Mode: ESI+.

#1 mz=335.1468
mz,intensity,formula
84.0450,147,C4H6NO+
84.0814,624,C5H10N+
86.0964,351,C5H12N+
101.0415,153,C5H9S+
110.0737,124,
120.0804,591,C8H10N+
124.0772,131,
127.0581,218,C7H11S+
129.1034,181,C6H13N2O+
130.0663,138,C9H8N+
143.1158,148,
144.0818,168,C10H10N+
161.0465,346,C7H13S2+
168.0808,388,C12H10N+
189.0398,624,C8H13OS2+
272.1165,304,C13H22NOS2+
333.1921,165,
335.1485,999,precursor
The ion is C14H27N2O3S2+. It comes off at 163 s.

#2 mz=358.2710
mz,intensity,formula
84.0468,57,
84.0821,69,C5H10N+
86.0966,999,C5H12N+
87.1002,74,
120.0804,51,C8H10N+
128.1087,82,
129.1057,50,
132.1020,303,C6H14NO2+
133.1057,57,
170.0618,48,C11H8NO+
189.0394,33,
197.1281,214,C10H17N2O2+
199.1819,526,C11H23N2O+
200.1851,45,
225.1243,45,
227.1768,332,C12H23N2O2+
228.1779,45,
245.1898,162,
Ion C18H36N3O4+, likely [M+H]+ of C18H35N3O4; structure open. It comes off at 166 s.
Chance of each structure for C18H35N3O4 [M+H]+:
Leu-leu-leu, CC(C)CC(N)C(=O)NC(CC(C)C)C(=O)NC(CC(C)C)C(=O)O, p=0.06
Ile-Ile-Ile, CCC(C)C(N)C(=O)NC(C(=O)NC(C(=O)O)C(C)CC)C(C)CC, p=0.05
something else, p=0.89

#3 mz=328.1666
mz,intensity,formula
86.0964,165,C5H12N+
130.0631,118,
144.0800,114,
145.0772,129,C9H9N2+
154.0666,153,C11H8N+
156.0805,400,C11H10N+
168.0781,182,C7H10N3O2+
169.0758,373,C11H9N2+
170.0805,117,
183.0918,114,C12H11N2+
185.1073,109,C12H13N2+
188.0690,264,
199.1104,226,C12H13N3+•
215.0850,160,C17H11+
229.0946,147,
300.1716,999,C17H22N3O2+
301.1750,112,
328.1660,132,precursor
Ion C18H22N3O3+, likely [M+H]+ of C18H21N3O3; structure open. It comes off at 168 s.
Chance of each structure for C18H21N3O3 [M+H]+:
CC(C)C1NCC2c3[nH]c4ccccc4c3CC(C(=O)O)N2C1=O (in silico), p=0.12
something else, p=0.88

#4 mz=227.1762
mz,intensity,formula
84.0794,16,
86.0966,572,C5H12N+
87.1009,46,
98.0965,30,C6H12N+
112.1149,11,
113.0360,12,
114.0918,93,C6H12NO+
115.0940,14,
154.1604,158,C10H20N+
155.1638,27,
169.0871,15,
182.0645,17,
182.1553,123,C11H20NO+
199.1825,186,C11H23N2O+
200.1868,27,
208.0307,22,
227.1763,999,precursor
Ion C12H23N2O2+, likely [M+H]+ of C12H22N2O2; structure open. Likely class: Carboxylic acids and derivatives. It comes off at 173 s.
Chance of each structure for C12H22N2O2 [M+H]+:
Cyclo(L-leucyl-leucyl), CC(C)CC1NC(=O)C(CC(C)C)NC1=O, p=0.51
Cyclo-(Leu-Ile), CCC(C)C1N=C(O)C(CC(C)C)N=C1O, p=0.04
something else, p=0.45

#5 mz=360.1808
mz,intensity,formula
103.0395,212,C4H7O3+
141.0688,133,
155.0699,150,C8H11O3+
156.0781,126,
168.0793,188,C9H12O3+•
185.0898,130,
198.0951,157,
214.0861,197,C13H12NO2+
254.1528,132,C14H22O4+•
258.1547,143,
270.1493,687,C17H20NO2+
282.1487,585,C18H20NO2+
296.1682,223,
300.1601,568,C18H22NO3+
314.1768,165,C19H24NO3+
324.1591,175,C20H22NO3+
342.1720,221,C20H24NO4+
360.1812,999,precursor
Ion C20H26NO5+, likely [M+H]+ of C20H25NO5; structure open. It comes off at 197 s.

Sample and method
Instrument: maXis
Run details: method: maXis; run type: blank
Title: UCSF E lenta cultures of 30 isolates
Repository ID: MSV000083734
